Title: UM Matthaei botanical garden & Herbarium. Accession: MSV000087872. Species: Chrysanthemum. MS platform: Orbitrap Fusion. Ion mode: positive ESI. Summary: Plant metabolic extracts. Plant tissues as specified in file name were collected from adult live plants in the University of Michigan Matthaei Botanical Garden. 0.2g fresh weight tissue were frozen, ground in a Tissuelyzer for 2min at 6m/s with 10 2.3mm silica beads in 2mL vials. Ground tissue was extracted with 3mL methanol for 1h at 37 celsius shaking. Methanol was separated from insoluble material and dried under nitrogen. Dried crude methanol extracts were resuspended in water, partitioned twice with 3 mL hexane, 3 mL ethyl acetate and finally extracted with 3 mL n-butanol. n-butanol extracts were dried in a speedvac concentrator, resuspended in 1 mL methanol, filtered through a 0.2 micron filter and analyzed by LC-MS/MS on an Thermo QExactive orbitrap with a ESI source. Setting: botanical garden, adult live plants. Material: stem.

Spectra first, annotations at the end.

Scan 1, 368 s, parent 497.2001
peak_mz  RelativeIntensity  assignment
497.1998  100  precursor
453.2102  37  C21H34NaO9+ (loss of CO2)
435.1977  4  C21H32NaO8+ (loss of CH2O3)
411.1984  17  C19H32NaO8+ (loss of C3H2O3)
393.1884  1
289.0535  1
271.0429  12  C9H12NaO8+
249.1464  6  C13H22NaO3+
227.0522  3  C8H12NaO6+
185.0426  1
184.0732  2
167.0318  1
84.0854  1
Scan 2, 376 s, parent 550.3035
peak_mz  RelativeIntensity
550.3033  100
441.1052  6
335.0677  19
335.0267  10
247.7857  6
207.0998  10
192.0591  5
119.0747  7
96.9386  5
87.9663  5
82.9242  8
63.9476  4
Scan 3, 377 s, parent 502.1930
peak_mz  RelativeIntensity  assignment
411.3857  3
370.1974  3
235.1324  6  C14H19O3+
231.0511  13  C9H11O7+
219.1745  4
213.0392  5  C9H9O6+
201.1626  3
193.1227  4
189.0402  3
171.0302  3
162.0806  2
151.1120  7  C10H15O+
147.0292  4
145.0490  3
127.0393  100  C6H7O3+
121.1014  29  C9H13+
119.0854  5  C9H11+
109.0288  31  C6H5O2+
105.0187  5  C3H5O4+
99.0445  5  C5H7O2+
98.0235  2
97.0289  18  C5H5O2+
95.0497  7  C6H7O+
86.0544  3
85.0289  11  C4H5O2+
83.0498  41  C5H7O+
81.0341  9  C5H5O+
69.0342  7  C4H5O+
Scan 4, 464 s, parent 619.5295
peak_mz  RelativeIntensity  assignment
601.5196  16  C39H69O4+ (loss of H2O)
341.3051  100  C21H41O3+
335.2582  66  C21H35O3+
317.2473  12  C21H33O2+
261.2213  65  C18H29O+
243.2106  13  C18H27+
173.1326  8  C13H17+
163.1483  6  C12H19+
159.1171  8  C12H15+
149.1327  8  C11H17+
147.1174  5  C11H15+
137.1323  5  C10H17+
135.1170  9  C10H15+
133.1011  6  C10H13+
123.1171  10  C9H15+
121.1014  9  C9H13+
119.0858  5  C9H11+
109.1015  15  C8H13+
107.0859  7  C8H11+
97.1016  7  C7H13+
95.0861  22  C7H11+
93.0705  5  C7H9+
85.1018  6  C6H13+
83.0861  7  C6H11+
81.0705  17  C6H9+
71.0863  11  C5H11+
67.0550  9  C5H7+
57.0707  10  C4H9+
Scan 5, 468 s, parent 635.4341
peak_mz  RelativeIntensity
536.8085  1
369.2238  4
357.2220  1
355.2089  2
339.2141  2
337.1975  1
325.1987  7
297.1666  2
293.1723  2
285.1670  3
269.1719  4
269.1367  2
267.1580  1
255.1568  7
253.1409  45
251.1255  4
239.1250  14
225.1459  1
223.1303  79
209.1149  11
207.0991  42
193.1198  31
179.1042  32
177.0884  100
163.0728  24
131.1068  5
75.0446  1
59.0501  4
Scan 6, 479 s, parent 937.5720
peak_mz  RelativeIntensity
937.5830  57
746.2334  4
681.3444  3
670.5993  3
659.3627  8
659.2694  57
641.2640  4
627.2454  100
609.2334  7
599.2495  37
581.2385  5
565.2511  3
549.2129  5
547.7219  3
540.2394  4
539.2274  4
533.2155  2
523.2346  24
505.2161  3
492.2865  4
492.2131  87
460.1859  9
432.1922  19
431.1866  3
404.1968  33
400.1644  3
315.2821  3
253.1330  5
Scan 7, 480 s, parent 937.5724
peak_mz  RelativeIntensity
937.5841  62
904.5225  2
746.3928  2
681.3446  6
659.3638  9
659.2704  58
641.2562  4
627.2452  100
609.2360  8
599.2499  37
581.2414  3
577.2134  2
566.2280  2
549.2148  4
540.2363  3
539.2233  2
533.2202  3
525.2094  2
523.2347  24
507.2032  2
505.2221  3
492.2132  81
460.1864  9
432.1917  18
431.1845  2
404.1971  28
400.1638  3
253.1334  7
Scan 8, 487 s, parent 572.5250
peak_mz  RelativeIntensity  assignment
572.5266  9  precursor
554.5139  100  C34H68NO4+ (loss of H2O)
536.5034  24  C34H66NO3+ (loss of 2 H2O)
518.4921  5  C34H64NO2+ (loss of 3 H2O)
318.2993  5  C18H40NO3+
314.2692  4  C18H36NO3+
300.2898  37  C18H38NO2+
282.2791  89  C18H36NO+
281.2668  3
272.2581  10  C16H34NO2+
270.2789  3
265.2527  15  C18H33O+
264.2686  38  C18H34N+
262.2524  2
252.2684  9  C17H34N+
135.1168  2
121.1013  3
97.1017  3
95.0860  3
90.0556  3
86.0607  3
83.0862  3
81.0705  3
74.0608  2
72.0451  2
67.0552  2
60.0452  64  C2H6NO+
56.0503  2

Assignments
1 (497.2001): Ion C22H34NaO11+, likely [M+Na]+ of C22H34O11; structure open.
2 (550.3035): No annotation.
3 (502.1930): Ion C22H32NO12+, likely [M+NH4]+ of C22H28O12; structure open. Estimated probability 0.95.
4 (619.5295): Ion C39H71O5+, likely [M+H]+ of C39H70O5; structure open. Likely class: Glycerolipids.
5 (635.4341): Unknown.
6 (937.5720): Unknown.
7 (937.5724): Unassigned.
8 (572.5250): Ion C34H70NO5+, likely [M+H]+ of C34H69NO5; structure open. Likely class: Sphingolipids. Estimated probability 0.98.
